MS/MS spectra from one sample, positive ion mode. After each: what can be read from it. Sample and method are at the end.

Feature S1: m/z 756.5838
strong (>30%): 184.0726 [C5H15NO4P+] 756.5866 [C43H83NO7P+ (precursor)]
medium (5-30%): 335.2587 [C21H35O3+] 337.2733 [C21H37O3+] 597.4842 [C32H70O7P+] 615.4961 632.5217
weak (<5%): 125.0000 243.2094 261.2192 333.2433 339.2874 502.3261 523.4470
-> Best ion formula, uncertain: C43H83NO7P+. Likely class: Glycerophospholipids. (p = 0.73). Elutes at 420 s.

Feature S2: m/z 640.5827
strong (>30%): 604.5999 605.5489 [C39H73O4+ (loss of H2O + NH3)]
medium (5-30%): 264.2680 [C18H34N+] 339.2887 [C21H39O3+] 341.3043 [C21H41O3+] 586.5874 622.6079 640.5845 [C39H78NO5+ (precursor)]
weak (<5%): 236.2355 250.2517 252.2668 282.2780 413.2654 623.5589
-> Composition C39H78NO5+; not identified further. Likely class: Glycerolipids. (p = 1.00). Elutes at 511 s.

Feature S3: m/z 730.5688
strong (>30%): 339.2905 [C21H39O3+] 413.2660 [C19H42O7P+] 730.5715 [C41H81NO7P+ (precursor)]
medium (5-30%): 184.0738 [C5H15NO4P+] 392.2926 462.2929 589.5541 [C39H73O3+]
weak (<5%): 135.1153 301.1383 301.1546 307.2951 466.3204 506.3594 589.5770
-> Composition C41H81NO7P+; not identified further. Likely class: Glycerophospholipids. (p = 0.99). Elutes at 472 s.

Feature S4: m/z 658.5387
strong (>30%): 337.2726 [C21H37O3+] 573.4847 [C37H65O4+ (loss of C4H7NO)] 605.3120 658.5379 [C41H72NO5+ (precursor)]
medium (5-30%): 279.1144 311.2570 [C19H35O3+] 313.2739 [C19H37O3+] 335.1766 335.2559 [C21H35O3+] 591.4965 [C37H67O5+ (loss of C4H5N)] 608.3219 608.5220 [C37H70NO5+ (loss of C4H2)] 623.4998 [C41H67O4+ (loss of H2O + NH3)] 641.5137 [C41H69O5+ (loss of NH3)]
-> [M+NH4]+ of DG 18:2_20:4, C41H68O5 (rule-based lipid annotation). Elutes at 435 s.

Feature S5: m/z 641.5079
strong (>30%): 601.5181 641.5098 [C39H70NaO5+ (precursor)]
medium (5-30%): 337.2727 339.2895 [C21H39O3+] 619.5261 636.5544
weak (<5%): 263.2361 265.2547
-> Likely formula C39H70O5 ([M+Na]+, ion C39H70NaO5+). Likely class: Glycerolipids. (p = 0.91). Elutes at 469 s.

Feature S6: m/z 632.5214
strong (>30%): 337.2722 [C21H37O3+] 597.4830 615.4956 [C39H67O5+ (loss of NH3)] 632.5218 [C39H70NO5+ (precursor)]
medium (5-30%): 135.1169 [C10H15+] 261.2179 333.2368 335.2566 [C21H35O3+]
weak (<5%): 121.1013 [C9H13+] 161.1316 163.1503 243.2095 [C18H27+] 245.2226 339.2885 [C21H39O3+]
-> [M+NH4]+ of DG 18:2_18:3, C39H66O5 (rule-based lipid annotation). Elutes at 420 s.

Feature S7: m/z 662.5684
strong (>30%): 339.2867 [C21H39O3+] 589.5143 627.5306 [C41H71O4+ (loss of H2O + NH3)] 645.5394 662.5660 [C41H76NO5+ (precursor)]
medium (5-30%): 325.2717 [C20H37O3+] 327.2885 [C20H39O3+] 337.2726 [C21H37O3+] 363.2875 [C23H39O3+] 365.3014 624.5507
weak (<5%): 289.2487 313.2714 [C19H37O3+] 607.5284
-> diacylglycerol; DG 38:4; C41H72O5; [M+NH4]+. Elutes at 475 s.

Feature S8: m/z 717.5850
strong (>30%): 184.0725 [C5H15NO4P+] 717.5880 [C40H82N2O6P+ (precursor)]
medium (5-30%): 125.0019 576.5714 [C38H74NO2+] 605.3029
weak (<5%): 163.1120 236.2413 339.2937 558.5549 603.5278 699.5674 715.2958
-> Formula only (level 4): ion C40H82N2O6P+; adduct uncertain. Elutes at 443 s.

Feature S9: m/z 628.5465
strong (>30%): 591.5327 628.5477 [C37H74NO6+ (precursor)]
medium (5-30%): 327.2895 [C20H39O3+] 339.2892 [C21H39O3+] 383.3152 [C23H43O4+] 411.3468 [C25H47O4+] 439.3772 [C27H51O4+] 467.4072 [C29H55O4+] 478.3882 593.5409 626.5746
weak (<5%): 313.2726 341.3066 355.2824 [C21H39O4+]
-> [M+NH4]+ of TG 34:0, C37H70O6 (rule-based lipid annotation). Elutes at 498 s.

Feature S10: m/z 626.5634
strong (>30%): 591.5307 [C38H71O4+ (loss of H2O + NH3)]
medium (5-30%): 327.2883 [C20H39O3+] 339.2870 [C21H39O3+] 478.3846
weak (<5%): 123.1173 135.1202 265.2531 313.2726 325.2782 341.3097 353.3093 478.3259 478.4080 609.5355
-> Likely formula C38H72O5 ([M+NH4]+, ion C38H76NO5+). Likely class: Glycerolipids. (p = 0.99). Elutes at 498 s.

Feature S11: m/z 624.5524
strong (>30%): 589.5152 [C38H69O4+ (loss of H2O + NH3)]
medium (5-30%): 325.2741 [C20H37O3+] 327.2879 [C20H39O3+] 337.2753 [C21H37O3+] 339.2865 624.5484
weak (<5%): 121.0953 123.1212 135.1201 251.2384 263.2317 339.3144 353.3047 607.5128
-> Fragments are those of a diacylglycerol. Mass fits DG 35:2, C38H70O5, as [M+NH4]+. Co-elutes with S7, which gives this ion as a fragment: possibly formed in the source. Elutes at 474 s.

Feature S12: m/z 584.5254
strong (>30%): 549.4857 [C35H65O4+ (loss of H2O + NH3)]
medium (5-30%): 285.2412 [C17H33O3+] 311.2570 [C19H35O3+] 313.2726 [C19H37O3+] 339.2883 [C21H39O3+] 584.5214 [C35H70NO5+ (precursor)]
weak (<5%): 567.4948
-> Likely formula C35H66O5 ([M+NH4]+, ion C35H70NO5+). Likely class: Glycerolipids. (p = 1.00). Elutes at 451 s.

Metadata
Run type: pooled QC
Dataset: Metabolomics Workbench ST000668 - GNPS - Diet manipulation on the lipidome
